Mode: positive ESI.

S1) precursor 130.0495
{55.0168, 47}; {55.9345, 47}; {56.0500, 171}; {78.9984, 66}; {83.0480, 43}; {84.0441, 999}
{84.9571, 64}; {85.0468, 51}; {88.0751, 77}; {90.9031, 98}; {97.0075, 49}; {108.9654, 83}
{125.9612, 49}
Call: The ion is C5H8NO3+. Estimated probability 1.00. RT = 0.9 min.
Assigned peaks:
- 56.0500 = C3H6N+ (loss of C2H2O3)
- 84.0441 = C4H6NO+ (loss of CH2O2)
Possible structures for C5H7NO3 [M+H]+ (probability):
- Pyroglutamic acid, O=C1CCC(C(=O)O)N1: 0.26
- 4-Oxoproline, O=C1CNC(C(=O)O)C1: 0.03
- other: 0.71

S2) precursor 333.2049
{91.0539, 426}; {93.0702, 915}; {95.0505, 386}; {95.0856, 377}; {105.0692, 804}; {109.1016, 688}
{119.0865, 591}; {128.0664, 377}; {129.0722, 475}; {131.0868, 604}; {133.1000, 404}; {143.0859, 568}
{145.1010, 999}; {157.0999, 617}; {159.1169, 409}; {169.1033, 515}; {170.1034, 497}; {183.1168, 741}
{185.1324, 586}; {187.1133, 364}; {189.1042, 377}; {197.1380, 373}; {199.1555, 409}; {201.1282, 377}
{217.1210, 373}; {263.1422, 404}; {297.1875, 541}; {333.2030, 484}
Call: The ion is C20H29O4+. Estimated probability 1.00. RT = 8.0 min.
Assigned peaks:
- 91.0539 = C7H7+
- 93.0702 = C7H9+
- 95.0856 = C7H11+
- 105.0692 = C8H9+
- 109.1016 = C8H13+
- 119.0865 = C9H11+
- 143.0859 = C11H11+ (loss of C9H18O4)
- 145.1010 = C11H13+ (loss of C9H16O4)
- 159.1169 = C12H15+ (loss of C8H14O4)
- 183.1168 = C14H15+ (loss of C6H14O4)
- 185.1324 = C14H17+ (loss of C6H12O4)
- 201.1282 = C14H17O+ (loss of C6H12O3)
- 217.1210 = C14H17O2+ (loss of C6H12O2)
- 263.1422 = C19H19O+ (loss of CH10O3)
- 333.2030 = C20H29O4+ precursor

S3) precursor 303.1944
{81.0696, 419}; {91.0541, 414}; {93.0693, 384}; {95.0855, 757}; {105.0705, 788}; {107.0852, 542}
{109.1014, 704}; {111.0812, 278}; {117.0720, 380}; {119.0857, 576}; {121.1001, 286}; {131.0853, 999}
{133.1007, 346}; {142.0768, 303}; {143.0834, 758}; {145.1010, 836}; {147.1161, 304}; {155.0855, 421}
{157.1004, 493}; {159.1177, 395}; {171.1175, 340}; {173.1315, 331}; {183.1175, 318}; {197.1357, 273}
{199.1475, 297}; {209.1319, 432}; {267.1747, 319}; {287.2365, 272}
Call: The ion is C19H27O3+. Estimated probability 1.00. RT = 8.4 min.
Assigned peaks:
- 81.0696 = C6H9+
- 91.0541 = C7H7+
- 93.0693 = C7H9+
- 95.0855 = C7H11+
- 105.0705 = C8H9+ (loss of C11H18O3)
- 107.0852 = C8H11+ (loss of C11H16O3)
- 109.1014 = C8H13+ (loss of C11H14O3)
- 111.0812 = C7H11O+ (loss of C12H16O2)
- 119.0857 = C9H11+ (loss of C10H16O3)
- 131.0853 = C10H11+ (loss of C9H16O3)
- 133.1007 = C10H13+ (loss of C9H14O3)
- 142.0768 = C11H10+•
- 145.1010 = C11H13+ (loss of C8H14O3)
- 147.1161 = C11H15+ (loss of C8H12O3)
- 155.0855 = C12H11+ (loss of C7H16O3)
- 157.1004 = C12H13+ (loss of C7H14O3)
- 159.1177 = C12H15+ (loss of C7H12O3)
- 171.1175 = C13H15+ (loss of C6H12O3)
- 173.1315 = C13H17+ (loss of C6H10O3)
- 183.1175 = C14H15+ (loss of C5H12O3)
- 199.1475 = C15H19+ (loss of C4H8O3)
- 209.1319 = C16H17+ (loss of C3H10O3)
- 267.1747 = C19H23O+ (loss of 2 H2O)

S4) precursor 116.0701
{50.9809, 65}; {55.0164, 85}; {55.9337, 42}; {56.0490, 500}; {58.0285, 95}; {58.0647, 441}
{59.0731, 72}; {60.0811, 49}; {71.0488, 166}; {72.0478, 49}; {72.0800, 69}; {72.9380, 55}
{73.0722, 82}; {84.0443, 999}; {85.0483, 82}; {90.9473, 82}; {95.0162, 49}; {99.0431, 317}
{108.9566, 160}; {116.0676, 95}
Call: Likely formula C5H9NO2 ([M+H]+, ion C5H10NO2+). Estimated probability 0.94. RT = 1.0 min.
Assigned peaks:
- 56.0490 = C3H6N+ (loss of C2H4O2)
- 58.0285 = C2H4NO+ (loss of C3H6O)
- 58.0647 = C3H8N+ (loss of C2H2O2)
- 60.0811 = C3H10N+ (loss of C2O2)
- 71.0488 = C4H7O+ (loss of CH3NO)
- 72.0800 = C4H10N+ (loss of CO2)
- 84.0443 = C4H6NO+ (loss of CH4O)
- 99.0431 = C5H7O2+ (loss of NH3)
Possible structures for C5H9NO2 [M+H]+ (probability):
- 2-methoxy-3,4-dihydro-2H-pyrrol-5-ol, COC1CCC(O)=N1: 0.05
- methyl (E)-4-aminobut-2-enoate, COC(=O)C=CCN: 0.05
- other: 0.90

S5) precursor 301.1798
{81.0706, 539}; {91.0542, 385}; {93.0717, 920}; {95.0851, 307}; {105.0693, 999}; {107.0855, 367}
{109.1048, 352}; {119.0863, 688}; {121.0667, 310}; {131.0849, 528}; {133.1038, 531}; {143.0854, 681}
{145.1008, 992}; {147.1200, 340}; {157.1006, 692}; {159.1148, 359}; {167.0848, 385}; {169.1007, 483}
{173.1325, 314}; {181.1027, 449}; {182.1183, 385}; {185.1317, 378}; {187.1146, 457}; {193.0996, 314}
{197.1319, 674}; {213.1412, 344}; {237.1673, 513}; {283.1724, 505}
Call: The ion is C19H25O3+. Estimated probability 0.98. RT = 7.7 min.
Assigned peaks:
- 81.0706 = C6H9+
- 91.0542 = C7H7+
- 95.0851 = C7H11+
- 105.0693 = C8H9+ (loss of C11H16O3)
- 107.0855 = C8H11+ (loss of C11H14O3)
- 119.0863 = C9H11+ (loss of C10H14O3)
- 131.0849 = C10H11+ (loss of C9H14O3)
- 143.0854 = C11H11+ (loss of C8H14O3)
- 145.1008 = C11H13+ (loss of C8H12O3)
- 157.1006 = C12H13+ (loss of C7H12O3)
- 167.0848 = C13H11+ (loss of C6H14O3)
- 169.1007 = C13H13+ (loss of C6H12O3)
- 173.1325 = C13H17+ (loss of C6H8O3)
- 185.1317 = C14H17+ (loss of C5H8O3)
- 197.1319 = C15H17+ (loss of C4H8O3)

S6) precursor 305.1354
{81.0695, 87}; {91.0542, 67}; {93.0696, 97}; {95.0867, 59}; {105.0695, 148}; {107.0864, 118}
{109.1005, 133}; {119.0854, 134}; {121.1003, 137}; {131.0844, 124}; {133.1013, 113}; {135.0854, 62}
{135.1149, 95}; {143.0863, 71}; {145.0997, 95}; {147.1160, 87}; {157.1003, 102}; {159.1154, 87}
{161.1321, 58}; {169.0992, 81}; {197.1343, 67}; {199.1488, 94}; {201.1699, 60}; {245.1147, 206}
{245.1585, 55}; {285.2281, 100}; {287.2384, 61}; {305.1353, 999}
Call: The ion is C15H22NaO5+. Estimated probability 0.99. RT = 8.0 min.
Assigned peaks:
- 81.0695 = C6H9+
- 91.0542 = C7H7+
- 93.0696 = C7H9+
- 105.0695 = C8H9+
- 107.0864 = C8H11+ (loss of C7H11NaO5)
- 109.1005 = C8H13+ (loss of C7H9NaO5)
- 119.0854 = C9H11+ (loss of C6H11NaO5)
- 121.1003 = C9H13+ (loss of C6H9NaO5)
- 133.1013 = C10H13+ (loss of C5H9NaO5)
- 143.0863 = C11H11+ (loss of C4H11NaO5)
- 147.1160 = C11H15+ (loss of C4H7NaO5)
- 157.1003 = C12H13+ (loss of C3H9NaO5)
- 161.1321 = C12H17+ (loss of C3H5NaO5)
- 245.1147 = C13H18NaO3+ (loss of C2H4O2)
- 305.1353 = C15H22NaO5+ precursor

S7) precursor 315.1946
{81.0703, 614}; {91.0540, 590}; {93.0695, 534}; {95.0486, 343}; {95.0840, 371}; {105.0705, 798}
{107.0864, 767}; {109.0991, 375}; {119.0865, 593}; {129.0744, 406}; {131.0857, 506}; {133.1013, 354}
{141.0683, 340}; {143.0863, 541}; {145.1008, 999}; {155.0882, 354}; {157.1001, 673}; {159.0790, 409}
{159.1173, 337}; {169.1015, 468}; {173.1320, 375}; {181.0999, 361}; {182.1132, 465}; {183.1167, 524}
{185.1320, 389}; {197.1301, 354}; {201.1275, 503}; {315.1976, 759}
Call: The ion is C20H27O3+. Estimated probability 1.00. RT = 8.1 min.
Assigned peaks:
- 81.0703 = C6H9+
- 91.0540 = C7H7+
- 93.0695 = C7H9+
- 95.0486 = C6H7O+
- 105.0705 = C8H9+
- 107.0864 = C8H11+
- 119.0865 = C9H11+ (loss of C11H16O3)
- 131.0857 = C10H11+ (loss of C10H16O3)
- 133.1013 = C10H13+ (loss of C10H14O3)
- 143.0863 = C11H11+ (loss of C9H16O3)
- 145.1008 = C11H13+ (loss of C9H14O3)
- 159.1173 = C12H15+ (loss of C8H12O3)
- 169.1015 = C13H13+ (loss of C7H14O3)
- 173.1320 = C13H17+ (loss of C7H10O3)
- 183.1167 = C14H15+ (loss of C6H12O3)
- 185.1320 = C14H17+ (loss of C6H10O3)
- 201.1275 = C14H17O+ (loss of C6H10O2)
- 315.1976 = C20H27O3+ precursor

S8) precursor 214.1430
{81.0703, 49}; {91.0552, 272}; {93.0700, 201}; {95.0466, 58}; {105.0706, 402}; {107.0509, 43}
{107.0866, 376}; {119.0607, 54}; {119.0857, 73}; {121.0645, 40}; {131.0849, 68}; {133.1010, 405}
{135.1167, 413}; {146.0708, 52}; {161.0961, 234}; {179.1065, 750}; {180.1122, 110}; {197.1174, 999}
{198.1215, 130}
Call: Likely formula C11H16O3 ([M+NH4]+, ion C11H20NO3+). Estimated probability 0.98. RT = 6.0 min.
Assigned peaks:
- 81.0703 = C6H9+ (loss of C5H11NO3)
- 91.0552 = C7H7+ (loss of C4H13NO3)
- 93.0700 = C7H9+ (loss of C4H11NO3)
- 105.0706 = C8H9+ (loss of C3H11NO3)
- 119.0857 = C9H11+ (loss of C2H9NO3)
- 121.0645 = C8H9O+ (loss of C3H11NO2)
- 131.0849 = C10H11+ (loss of CH9NO3)
- 133.1010 = C10H13+ (loss of CH7NO3)
- 135.1167 = C10H15+ (loss of CH5NO3)
- 161.0961 = C11H13O+ (loss of 2 H2O + NH3)
- 179.1065 = C11H15O2+ (loss of H2O + NH3)
- 197.1174 = C11H17O3+ (loss of NH3)
Possible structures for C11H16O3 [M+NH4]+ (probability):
- Loliolide, CC1(C)CC(O)CC2(C)OC(=O)C=C12: 0.49
- 8-hydroxy-5,5-dimethyl-4-oxatricyclo[5.2.1.02,6]decan-3-one, CC1(C)OC(=O)C2C3CC(O)C(C3)C21: 0.12
- other: 0.39

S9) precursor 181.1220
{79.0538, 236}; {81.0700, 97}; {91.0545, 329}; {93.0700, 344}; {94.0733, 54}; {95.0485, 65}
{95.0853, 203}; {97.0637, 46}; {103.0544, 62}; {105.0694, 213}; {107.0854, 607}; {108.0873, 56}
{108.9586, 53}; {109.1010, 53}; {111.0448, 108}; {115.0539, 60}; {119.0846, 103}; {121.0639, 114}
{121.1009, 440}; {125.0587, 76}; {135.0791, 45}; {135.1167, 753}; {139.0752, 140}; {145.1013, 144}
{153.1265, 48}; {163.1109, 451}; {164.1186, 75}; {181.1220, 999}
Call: C11H16O2, [M+H]+: Dihydroactinidiolide or an isomer (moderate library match). CC1(C)CCCC2(C)OC(=O)C=C12. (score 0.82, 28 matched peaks). RT = 8.0 min.
Assigned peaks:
- 79.0538 = C6H7+ (loss of C5H10O2)
- 81.0700 = C6H9+ (loss of C5H8O2)
- 91.0545 = C7H7+ (loss of C4H10O2)
- 93.0700 = C7H9+ (loss of C4H8O2)
- 95.0485 = C6H7O+ (loss of C5H10O)
- 95.0853 = C7H11+ (loss of C4H6O2)
- 103.0544 = C8H7+ (loss of C3H10O2)
- 105.0694 = C8H9+ (loss of C3H8O2)
- 107.0854 = C8H11+ (loss of C3H6O2)
- 109.1010 = C8H13+ (loss of C3H4O2)
- 115.0539 = C9H7+ (loss of C2H10O2)
- 119.0846 = C9H11+ (loss of C2H6O2)
- 121.0639 = C8H9O+ (loss of C3H8O)
- 121.1009 = C9H13+ (loss of C2H4O2)
- 135.1167 = C10H15+ (loss of CH2O2)
- 139.0752 = C8H11O2+ (loss of C3H6)
- 145.1013 = C11H13+ (loss of 2 H2O)
- 153.1265 = C10H17O+ (loss of CO)
- 163.1109 = C11H15O+ (loss of H2O)
- 181.1220 = C11H17O2+ precursor

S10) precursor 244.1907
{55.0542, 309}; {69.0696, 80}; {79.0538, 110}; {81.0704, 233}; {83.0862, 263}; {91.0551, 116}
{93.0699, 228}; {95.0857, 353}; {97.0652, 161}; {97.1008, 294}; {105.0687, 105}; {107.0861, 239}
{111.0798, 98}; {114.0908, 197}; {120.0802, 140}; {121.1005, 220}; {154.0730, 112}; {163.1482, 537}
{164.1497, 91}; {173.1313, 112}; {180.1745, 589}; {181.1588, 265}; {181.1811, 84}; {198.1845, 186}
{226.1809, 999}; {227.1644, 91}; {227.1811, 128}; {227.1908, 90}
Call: The ion is C13H26NO3+. Estimated probability 1.00. RT = 7.8 min.
Assigned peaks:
- 55.0542 = C4H7+ (loss of C9H19NO3)
- 69.0696 = C5H9+ (loss of C8H17NO3)
- 79.0538 = C6H7+ (loss of C7H19NO3)
- 81.0704 = C6H9+ (loss of C7H17NO3)
- 83.0862 = C6H11+ (loss of C7H15NO3)
- 91.0551 = C7H7+ (loss of C6H19NO3)
- 93.0699 = C7H9+ (loss of C6H17NO3)
- 95.0857 = C7H11+ (loss of C6H15NO3)
- 97.0652 = C6H9O+ (loss of C7H17NO2)
- 97.1008 = C7H13+ (loss of C6H13NO3)
- 107.0861 = C8H11+ (loss of C5H15NO3)
- 111.0798 = C7H11O+ (loss of C6H15NO2)
- 114.0908 = C6H12NO+ (loss of C7H14O2)
- 120.0802 = C8H10N+ (loss of C5H16O3)
- 121.1005 = C9H13+ (loss of C4H13NO3)
- 163.1482 = C12H19+ (loss of CH7NO3)
- 180.1745 = C12H22N+ (loss of CH2O2 + H2O)
- 181.1588 = C12H21O+ (loss of CH5NO2)
- 198.1845 = C12H24NO+ (loss of CH2O2)
- 226.1809 = C13H24NO2+ (loss of H2O)
- 227.1644 = C13H23O3+ (loss of NH3)

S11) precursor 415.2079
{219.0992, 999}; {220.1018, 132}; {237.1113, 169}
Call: The ion is C22H32NaO6+. Likely class: Pyrans. Estimated probability 0.98. RT = 5.9 min.
Assigned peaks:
- 219.0992 = C11H16NaO3+ (loss of C11H16O3)
- 237.1113 = C13H17O4+ (loss of C9H15NaO2)

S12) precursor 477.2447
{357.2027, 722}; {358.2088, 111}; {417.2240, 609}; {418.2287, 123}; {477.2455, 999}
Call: Level 3: related to the [M+Na]+ ion of Grayanotoxin I, CC(=O)OC1C2CCC3C(C)(O)C4CC(O)C(C)(C)C4(O)C(O)CC13CC2(C)O, with +C2H2O (+42.0106 Da). That gives C24H38O8 ([M+Na]+). Most simply an acetyl group added, position undetermined. Treat the relationship as a lead only. RT = 7.7 min.
Assigned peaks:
- 357.2027 = C20H30NaO4+ (loss of C4H8O4)
- 417.2240 = C22H34NaO6+ (loss of C2H4O2)
- 477.2455 = C24H38NaO8+ precursor

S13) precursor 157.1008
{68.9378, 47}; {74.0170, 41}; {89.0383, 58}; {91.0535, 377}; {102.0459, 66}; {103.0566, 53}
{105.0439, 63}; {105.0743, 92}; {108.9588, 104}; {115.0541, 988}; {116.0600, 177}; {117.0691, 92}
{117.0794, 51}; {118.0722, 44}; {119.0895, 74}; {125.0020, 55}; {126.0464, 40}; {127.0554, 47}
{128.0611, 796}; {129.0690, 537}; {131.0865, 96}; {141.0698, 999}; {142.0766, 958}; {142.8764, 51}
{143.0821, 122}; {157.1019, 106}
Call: The ion is C12H13+. Estimated probability 1.00. RT = 8.6 min.
Assigned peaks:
- 89.0383 = C7H5+ (loss of C5H8)
- 91.0535 = C7H7+ (loss of C5H6)
- 115.0541 = C9H7+ (loss of C3H6)
- 117.0691 = C9H9+ (loss of C3H4)
- 128.0611 = C10H8+•
- 129.0690 = C10H9+ (loss of C2H4)
- 131.0865 = C10H11+ (loss of C2H2)
- 141.0698 = C11H9+ (loss of CH4)
- 157.1019 = C12H13+ precursor

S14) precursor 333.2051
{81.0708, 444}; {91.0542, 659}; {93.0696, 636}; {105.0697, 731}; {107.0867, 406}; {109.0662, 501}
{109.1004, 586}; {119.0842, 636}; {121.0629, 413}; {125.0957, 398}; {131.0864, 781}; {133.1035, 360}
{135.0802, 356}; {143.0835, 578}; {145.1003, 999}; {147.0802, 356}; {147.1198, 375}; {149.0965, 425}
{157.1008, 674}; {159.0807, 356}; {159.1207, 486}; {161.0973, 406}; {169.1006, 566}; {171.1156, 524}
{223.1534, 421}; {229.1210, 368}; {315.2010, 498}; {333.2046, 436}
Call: The ion is C20H29O4+. Estimated probability 1.00. RT = 8.3 min.
Assigned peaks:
- 81.0708 = C6H9+
- 91.0542 = C7H7+
- 93.0696 = C7H9+
- 105.0697 = C8H9+
- 109.1004 = C8H13+
- 125.0957 = C8H13O+
- 131.0864 = C10H11+
- 135.0802 = C9H11O+ (loss of C11H18O3)
- 145.1003 = C11H13+ (loss of C9H16O4)
- 147.0802 = C10H11O+ (loss of C10H18O3)
- 149.0965 = C10H13O+ (loss of C10H16O3)
- 157.1008 = C12H13+ (loss of C8H16O4)
- 159.0807 = C11H11O+ (loss of C9H18O3)
- 169.1006 = C13H13+ (loss of C7H16O4)
- 229.1210 = C15H17O2+ (loss of C5H12O2)
- 333.2046 = C20H29O4+ precursor

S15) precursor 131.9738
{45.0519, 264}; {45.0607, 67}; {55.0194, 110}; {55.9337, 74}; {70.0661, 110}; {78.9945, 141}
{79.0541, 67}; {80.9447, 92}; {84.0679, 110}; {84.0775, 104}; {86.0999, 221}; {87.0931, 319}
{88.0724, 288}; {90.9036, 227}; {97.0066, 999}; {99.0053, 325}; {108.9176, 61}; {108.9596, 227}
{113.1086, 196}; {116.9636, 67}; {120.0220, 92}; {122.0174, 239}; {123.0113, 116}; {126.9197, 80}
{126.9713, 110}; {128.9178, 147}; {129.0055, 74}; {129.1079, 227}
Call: No confident match or formula. RT = 4.6 min

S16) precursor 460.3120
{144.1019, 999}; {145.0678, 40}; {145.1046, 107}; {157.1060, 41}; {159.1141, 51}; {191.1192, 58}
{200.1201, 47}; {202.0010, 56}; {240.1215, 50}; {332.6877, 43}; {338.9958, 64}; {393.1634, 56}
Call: Unassigned. RT = 6.9 min

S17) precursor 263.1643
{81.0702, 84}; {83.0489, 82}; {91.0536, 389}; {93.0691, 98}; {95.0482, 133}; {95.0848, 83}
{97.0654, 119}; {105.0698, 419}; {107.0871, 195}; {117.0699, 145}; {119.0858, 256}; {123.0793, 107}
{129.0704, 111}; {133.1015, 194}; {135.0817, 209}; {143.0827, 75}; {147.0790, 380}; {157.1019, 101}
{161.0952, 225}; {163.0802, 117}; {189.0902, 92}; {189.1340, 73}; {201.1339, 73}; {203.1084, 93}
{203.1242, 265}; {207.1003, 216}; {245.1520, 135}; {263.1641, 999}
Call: The ion is C16H23O3+. Estimated probability 1.00. RT = 8.0 min.
Assigned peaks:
- 81.0702 = C6H9+ (loss of C10H14O3)
- 83.0489 = C5H7O+ (loss of C11H16O2)
- 91.0536 = C7H7+ (loss of C9H16O3)
- 93.0691 = C7H9+ (loss of C9H14O3)
- 95.0482 = C6H7O+ (loss of C10H16O2)
- 95.0848 = C7H11+ (loss of C9H12O3)
- 97.0654 = C6H9O+ (loss of C10H14O2)
- 105.0698 = C8H9+ (loss of C8H14O3)
- 117.0699 = C9H9+ (loss of C7H14O3)
- 119.0858 = C9H11+ (loss of C7H12O3)
- 129.0704 = C10H9+ (loss of C6H14O3)
- 133.1015 = C10H13+ (loss of C6H10O3)
- 157.1019 = C12H13+ (loss of C4H10O3)
- 161.0952 = C11H13O+ (loss of C5H10O2)
- 189.0902 = C12H13O2+ (loss of C4H10O)
- 207.1003 = C12H15O3+ (loss of C4H8)
- 263.1641 = C16H23O3+ precursor

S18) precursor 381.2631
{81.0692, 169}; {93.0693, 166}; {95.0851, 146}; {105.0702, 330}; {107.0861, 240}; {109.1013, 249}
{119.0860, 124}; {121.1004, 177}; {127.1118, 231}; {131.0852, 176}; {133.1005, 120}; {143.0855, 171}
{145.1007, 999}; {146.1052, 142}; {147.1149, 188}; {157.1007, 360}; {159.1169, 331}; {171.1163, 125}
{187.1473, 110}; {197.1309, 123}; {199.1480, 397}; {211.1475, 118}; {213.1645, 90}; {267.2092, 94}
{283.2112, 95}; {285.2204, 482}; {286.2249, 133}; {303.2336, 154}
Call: Likely formula C22H36O5 ([M+H]+, ion C22H37O5+). Estimated probability 0.74. RT = 8.5 min.
Assigned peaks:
- 81.0692 = C6H9+
- 93.0693 = C7H9+
- 95.0851 = C7H11+
- 105.0702 = C8H9+
- 107.0861 = C8H11+
- 109.1013 = C8H13+
- 119.0860 = C9H11+
- 121.1004 = C9H13+
- 127.1118 = C8H15O+
- 131.0852 = C10H11+
- 133.1005 = C10H13+
- 143.0855 = C11H11+
- 145.1007 = C11H13+
- 157.1007 = C12H13+
- 159.1169 = C12H15+
- 171.1163 = C13H15+
- 187.1473 = C14H19+ (loss of C8H18O5)
- 199.1480 = C15H19+ (loss of C7H18O5)
- 267.2092 = C20H27+ (loss of C2H10O5)
- 285.2204 = C20H29O+ (loss of C2H8O4)
- 303.2336 = C20H31O2+ (loss of C2H6O3)
Possible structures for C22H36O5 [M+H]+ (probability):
- C=C1C(OC(C)=O)CC(C(C)CCC(O)C(C)(C)O)C(O)C2C(C)=CCC12 (in silico): 0.06
- C=C1CCC(C(C)CCC(O)C(C)(C)O)C(OC(C)=O)C2C1C=CC2(C)O: 0.04
- other: 0.90

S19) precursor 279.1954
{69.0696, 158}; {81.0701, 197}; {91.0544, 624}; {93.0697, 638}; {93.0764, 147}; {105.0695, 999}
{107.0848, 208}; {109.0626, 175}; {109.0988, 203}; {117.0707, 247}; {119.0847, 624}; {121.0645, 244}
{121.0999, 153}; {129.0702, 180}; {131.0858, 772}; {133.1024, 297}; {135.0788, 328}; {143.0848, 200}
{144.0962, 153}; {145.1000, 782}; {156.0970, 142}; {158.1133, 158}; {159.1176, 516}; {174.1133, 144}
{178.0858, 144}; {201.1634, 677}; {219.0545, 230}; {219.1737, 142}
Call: The ion is C17H27O3+. Estimated probability 1.00. RT = 8.1 min.
Assigned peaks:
- 69.0696 = C5H9+
- 81.0701 = C6H9+ (loss of C11H18O3)
- 91.0544 = C7H7+ (loss of C10H20O3)
- 93.0697 = C7H9+ (loss of C10H18O3)
- 105.0695 = C8H9+ (loss of C9H18O3)
- 107.0848 = C8H11+ (loss of C9H16O3)
- 117.0707 = C9H9+ (loss of C8H18O3)
- 119.0847 = C9H11+ (loss of C8H16O3)
- 121.0645 = C8H9O+ (loss of C9H18O2)
- 129.0702 = C10H9+ (loss of C7H18O3)
- 131.0858 = C10H11+ (loss of C7H16O3)
- 143.0848 = C11H11+ (loss of C6H16O3)
- 159.1176 = C12H15+ (loss of C5H12O3)
- 201.1634 = C15H21+ (loss of C2H6O3)
- 219.1737 = C15H23O+ (loss of C2H4O2)

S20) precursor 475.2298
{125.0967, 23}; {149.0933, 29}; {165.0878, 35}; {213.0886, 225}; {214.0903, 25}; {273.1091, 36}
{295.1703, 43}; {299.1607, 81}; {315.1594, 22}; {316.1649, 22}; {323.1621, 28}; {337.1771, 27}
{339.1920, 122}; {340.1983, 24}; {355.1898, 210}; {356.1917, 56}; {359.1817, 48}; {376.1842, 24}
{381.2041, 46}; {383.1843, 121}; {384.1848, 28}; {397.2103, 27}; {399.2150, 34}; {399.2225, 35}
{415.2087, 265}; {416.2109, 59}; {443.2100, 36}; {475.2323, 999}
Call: Likely formula C24H36O8 ([M+Na]+, ion C24H36NaO8+). Estimated probability 0.97. RT = 8.6 min.
Assigned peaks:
- 125.0967 = C8H13O+
- 149.0933 = C8H14NaO+
- 165.0878 = C8H14NaO2+
- 213.0886 = C12H14NaO2+
- 273.1091 = C14H18NaO4+
- 299.1607 = C17H24NaO3+ (loss of C7H12O5)
- 315.1594 = C19H23O4+ (loss of C5H13NaO4)
- 323.1621 = C19H24NaO3+ (loss of C5H12O5)
- 337.1771 = C20H26NaO3+ (loss of C4H10O5)
- 339.1920 = C20H28NaO3+ (loss of C4H8O5)
- 359.1817 = C19H28NaO5+ (loss of C5H8O3)
- 415.2087 = C22H32NaO6+ (loss of C2H4O2)
- 475.2323 = C24H36NaO8+ precursor

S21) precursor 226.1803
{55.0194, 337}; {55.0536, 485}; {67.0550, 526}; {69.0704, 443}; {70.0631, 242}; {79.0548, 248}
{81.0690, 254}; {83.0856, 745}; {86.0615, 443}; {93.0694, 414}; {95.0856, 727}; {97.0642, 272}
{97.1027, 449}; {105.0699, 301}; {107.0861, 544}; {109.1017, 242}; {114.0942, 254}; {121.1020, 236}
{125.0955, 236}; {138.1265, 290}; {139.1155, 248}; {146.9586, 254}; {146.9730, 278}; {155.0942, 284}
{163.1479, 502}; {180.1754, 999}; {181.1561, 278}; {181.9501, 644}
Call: The ion is C13H24NO2+. Estimated probability 0.97. RT = 7.8 min.
Assigned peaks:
- 55.0536 = C4H7+ (loss of C9H17NO2)
- 67.0550 = C5H7+ (loss of C8H17NO2)
- 69.0704 = C5H9+ (loss of C8H15NO2)
- 79.0548 = C6H7+ (loss of C7H17NO2)
- 81.0690 = C6H9+ (loss of C7H15NO2)
- 83.0856 = C6H11+ (loss of C7H13NO2)
- 93.0694 = C7H9+ (loss of C6H15NO2)
- 95.0856 = C7H11+ (loss of C6H13NO2)
- 97.0642 = C6H9O+ (loss of C7H15NO)
- 105.0699 = C8H9+ (loss of C5H15NO2)
- 107.0861 = C8H11+ (loss of C5H13NO2)
- 109.1017 = C8H13+ (loss of C5H11NO2)
- 121.1020 = C9H13+ (loss of C4H11NO2)
- 125.0955 = C8H13O+ (loss of C5H11NO)
- 163.1479 = C12H19+ (loss of CH5NO2)
- 180.1754 = C12H22N+ (loss of CH2O2)

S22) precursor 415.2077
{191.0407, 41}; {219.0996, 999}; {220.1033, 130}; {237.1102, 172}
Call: The ion is C22H32NaO6+. Another ion of the same compound would help confirm this. Estimated probability 0.94. RT = 6.3 min.
Assigned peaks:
- 219.0996 = C11H16NaO3+ (loss of C11H16O3)
- 237.1102 = C11H18NaO4+ (loss of C11H14O2)

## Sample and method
Organism or sample type: Dictyotales
MS platform: UHPLC-ESI-MS qTof
Preparation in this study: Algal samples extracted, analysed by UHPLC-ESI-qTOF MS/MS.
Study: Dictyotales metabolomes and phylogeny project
